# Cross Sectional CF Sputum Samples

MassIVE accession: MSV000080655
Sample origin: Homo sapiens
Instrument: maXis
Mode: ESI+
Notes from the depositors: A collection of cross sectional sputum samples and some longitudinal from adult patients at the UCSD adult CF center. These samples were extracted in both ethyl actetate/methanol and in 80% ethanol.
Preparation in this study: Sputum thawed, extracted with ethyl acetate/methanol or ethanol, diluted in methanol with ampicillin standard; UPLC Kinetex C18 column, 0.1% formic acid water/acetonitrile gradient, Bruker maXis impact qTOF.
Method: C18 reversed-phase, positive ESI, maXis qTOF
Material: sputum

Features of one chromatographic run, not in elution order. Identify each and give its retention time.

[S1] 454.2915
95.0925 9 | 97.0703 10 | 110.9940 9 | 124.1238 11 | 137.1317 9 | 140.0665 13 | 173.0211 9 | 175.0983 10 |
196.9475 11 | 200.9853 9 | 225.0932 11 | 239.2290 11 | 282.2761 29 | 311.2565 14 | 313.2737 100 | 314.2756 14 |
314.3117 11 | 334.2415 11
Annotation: Fragments are those of a lysophosphatidylethanolamine. Mass fits LPE 16:0, C21H44NO7P, as [M+H]+. Branching and the place of the chain on the backbone are not determined. RT = 6.5 min.
Fragment ions: 137.1317 = C10H17+; 173.0211 = C3H10O6P+; 175.0983 = C11H13NO+•; 311.2565 = C19H35O3+; 313.2737 = C19H37O3+

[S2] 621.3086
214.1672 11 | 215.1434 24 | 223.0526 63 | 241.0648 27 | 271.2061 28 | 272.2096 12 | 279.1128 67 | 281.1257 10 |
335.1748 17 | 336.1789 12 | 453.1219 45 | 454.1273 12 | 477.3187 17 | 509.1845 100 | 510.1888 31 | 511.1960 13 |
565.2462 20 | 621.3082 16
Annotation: Ion C33H51O7P2+, likely [M+H]+ of C33H50O7P2; structure open. RT = 9.7 min.
Fragment ions: 215.1434 = C15H19O+; 271.2061 = C19H27O+; 453.1219 = C21H27O7P2+; 509.1845 = C25H35O7P2+; 565.2462 = C29H43O7P2+ (C4H8 lost); 621.3082 = C33H51O7P2+ (precursor)
Possible structures for C33H50O7P2 [M+H]+ (probability): CC(C)(C)c1ccc(OP2OCC3(CO2)COP(=O)(Oc2ccc(C(C)(C)C)cc2C(C)(C)C)OC3)c(C(C)(C)C)c1 (0.45); none of these (0.55)

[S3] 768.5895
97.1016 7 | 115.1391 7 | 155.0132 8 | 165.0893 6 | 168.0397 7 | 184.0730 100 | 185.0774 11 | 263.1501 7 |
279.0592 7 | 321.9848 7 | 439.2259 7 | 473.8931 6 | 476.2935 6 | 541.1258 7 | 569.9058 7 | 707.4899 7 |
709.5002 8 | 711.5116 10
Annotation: Lipid: PC O-36:4 (C44H82NO7P, [M+H]+). RT = 7.8 min.
Fragment ions: 97.1016 = C7H13+

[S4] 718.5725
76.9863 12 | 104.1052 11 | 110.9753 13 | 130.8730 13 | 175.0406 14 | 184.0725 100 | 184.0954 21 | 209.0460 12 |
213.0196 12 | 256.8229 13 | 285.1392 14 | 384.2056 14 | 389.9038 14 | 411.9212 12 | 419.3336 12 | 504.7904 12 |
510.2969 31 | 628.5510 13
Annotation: ether phosphatidylcholine; PC O-32:1; C40H80NO7P; [M+H]+. RT = 7.5 min.
Fragment ions: 76.9863 = CHO4+

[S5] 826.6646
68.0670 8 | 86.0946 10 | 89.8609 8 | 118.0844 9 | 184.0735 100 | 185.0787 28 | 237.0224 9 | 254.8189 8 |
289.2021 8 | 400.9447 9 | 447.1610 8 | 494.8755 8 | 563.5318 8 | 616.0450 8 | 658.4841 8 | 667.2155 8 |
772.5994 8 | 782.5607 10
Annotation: Level 3: PC O-40:3 | C48H92NO7P | [M+H]+. RT = 8.3 min.
Fragment ions: 658.4841 = C36H69NO7P+

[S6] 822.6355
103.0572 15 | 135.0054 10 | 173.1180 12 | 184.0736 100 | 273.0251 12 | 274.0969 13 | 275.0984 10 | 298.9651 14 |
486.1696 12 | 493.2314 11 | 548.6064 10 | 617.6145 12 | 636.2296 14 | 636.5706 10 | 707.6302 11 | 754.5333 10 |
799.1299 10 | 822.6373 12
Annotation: Level 3: PC O-40:5 | C48H88NO7P | [M+H]+. RT = 7.8 min.
Fragment ions: 173.1180 = C9H17O3+; 822.6373 = C48H89NO7P+ (precursor)

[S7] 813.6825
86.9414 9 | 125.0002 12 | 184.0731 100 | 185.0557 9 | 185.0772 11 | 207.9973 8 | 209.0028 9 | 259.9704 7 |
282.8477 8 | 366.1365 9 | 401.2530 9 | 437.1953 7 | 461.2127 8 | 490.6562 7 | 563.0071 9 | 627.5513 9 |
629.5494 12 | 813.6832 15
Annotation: Lipid: SM 42:2;O2 (C47H93N2O6P, [M+H]+). RT = 7.9 min.
Fragment ions: 125.0002 = C2H6O4P+; 813.6832 = C47H94N2O6P+ (precursor)

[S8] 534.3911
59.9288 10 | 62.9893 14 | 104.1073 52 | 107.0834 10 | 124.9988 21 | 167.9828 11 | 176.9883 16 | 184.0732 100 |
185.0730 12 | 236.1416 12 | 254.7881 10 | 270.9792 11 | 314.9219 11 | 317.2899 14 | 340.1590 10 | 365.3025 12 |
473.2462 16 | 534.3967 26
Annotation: Ion formula C28H57NO6P+; adduct and structure open. Class: Glycerophospholipids. RT = 7.2 min.
Fragment ions: 104.1073 = C5H14NO+; 124.9988 = C2H6O4P+; 365.3025 = C23H41O3+; 534.3967 = C28H57NO6P+ (precursor)

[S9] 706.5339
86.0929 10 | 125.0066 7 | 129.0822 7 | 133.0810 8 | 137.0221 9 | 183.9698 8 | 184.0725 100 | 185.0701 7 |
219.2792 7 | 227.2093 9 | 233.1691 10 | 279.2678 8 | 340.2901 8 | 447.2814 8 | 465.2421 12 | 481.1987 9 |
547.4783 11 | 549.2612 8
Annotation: phosphatidylcholine; PC 30:0; C38H76NO8P; [M+H]+. RT = 7.1 min.
Fragment ions: 279.2678 = C19H35O+

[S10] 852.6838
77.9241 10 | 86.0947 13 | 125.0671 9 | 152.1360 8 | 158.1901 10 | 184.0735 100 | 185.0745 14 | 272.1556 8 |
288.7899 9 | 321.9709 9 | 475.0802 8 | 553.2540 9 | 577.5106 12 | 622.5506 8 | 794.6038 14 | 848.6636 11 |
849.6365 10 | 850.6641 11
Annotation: [M+H]+ of PC O-42:4, C50H94NO7P (rule-based lipid annotation). Sum composition; the individual chains are not resolved. RT = 8.8 min.
Fragment ions: 158.1901 = C10H24N+; 622.5506 = C35H77NO5P+; 794.6038 = C46H85NO7P+ (C4H10 lost)

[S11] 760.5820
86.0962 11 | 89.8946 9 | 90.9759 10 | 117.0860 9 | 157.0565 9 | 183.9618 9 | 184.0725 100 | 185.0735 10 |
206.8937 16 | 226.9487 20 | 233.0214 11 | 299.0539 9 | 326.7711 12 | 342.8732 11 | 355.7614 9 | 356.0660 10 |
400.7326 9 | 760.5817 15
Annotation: phosphatidylcholine; PC 34:1; C42H82NO8P; [M+H]+. RT = 11.6 min.
Fragment ions: 86.0962 = C5H12N+; 233.0214 = C8H10O6P+; 760.5817 = C42H83NO8P+ (precursor)

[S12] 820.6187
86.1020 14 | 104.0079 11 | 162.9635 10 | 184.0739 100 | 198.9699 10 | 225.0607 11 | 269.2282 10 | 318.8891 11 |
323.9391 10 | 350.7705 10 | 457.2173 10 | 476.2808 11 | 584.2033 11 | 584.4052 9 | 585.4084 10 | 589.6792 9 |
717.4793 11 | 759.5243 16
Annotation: ether phosphatidylcholine; PC O-40:6; C48H86NO7P; [M+H]+. Only the total of carbons and double bonds is known. RT = 8.0 min.
Fragment ions: 269.2282 = C20H29+; 584.4052 = C32H59NO6P+

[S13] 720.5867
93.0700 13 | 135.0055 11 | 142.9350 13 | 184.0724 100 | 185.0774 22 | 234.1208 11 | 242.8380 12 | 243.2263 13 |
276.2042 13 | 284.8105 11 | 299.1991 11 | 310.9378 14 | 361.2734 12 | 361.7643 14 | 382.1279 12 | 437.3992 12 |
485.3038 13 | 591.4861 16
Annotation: [M+H]+ of PC O-32:0, C40H82NO7P (rule-based lipid annotation). RT = 10.6 min.
Fragment ions: 93.0700 = C7H9+; 361.2734 = C23H37O3+; 437.3992 = C28H53O3+; 591.4861 = C37H68O3P+

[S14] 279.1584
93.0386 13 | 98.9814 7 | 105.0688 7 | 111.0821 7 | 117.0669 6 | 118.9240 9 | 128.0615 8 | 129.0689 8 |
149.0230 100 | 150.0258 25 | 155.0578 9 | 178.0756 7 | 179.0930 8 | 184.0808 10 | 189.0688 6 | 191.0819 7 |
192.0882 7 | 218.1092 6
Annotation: Ion C16H23O4+, likely [M+H]+ of C16H22O4; structure open. Class: Benzene and substituted derivatives. RT = 7.3 min.
Fragment ions: 105.0688 = C8H9+; 129.0689 = C10H9+; 149.0230 = C8H5O3+
Possible structures for C16H22O4 [M+H]+ (probability): Dibutyl phthalate, CCCCOC(=O)c1ccccc1C(=O)OCCCC (0.18); 2-O-butan-2-yl 1-O-butyl benzene-1,2-dicarboxylate, CCCCOC(=O)c1ccccc1C(=O)OC(C)CC (0.06); Octyl hydrogen phthalate, CCCCCCCCOC(=O)c1ccccc1C(=O)O (0.04); Diisobutyl phthalate, CC(C)COC(=O)c1ccccc1C(=O)OCC(C)C (0.03); none of these (0.69)

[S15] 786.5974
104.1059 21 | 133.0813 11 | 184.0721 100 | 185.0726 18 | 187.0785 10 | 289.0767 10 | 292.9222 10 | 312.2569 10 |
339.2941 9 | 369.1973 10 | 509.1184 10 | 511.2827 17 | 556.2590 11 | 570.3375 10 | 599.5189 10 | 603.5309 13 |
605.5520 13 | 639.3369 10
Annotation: Lipid: PC 36:2 (C44H84NO8P, [M+H]+). RT = 7.0 min.
Fragment ions: 104.1059 = C5H14NO+; 599.5189 = C36H72O4P+; 603.5309 = C39H71O4+; 605.5520 = C39H73O4+
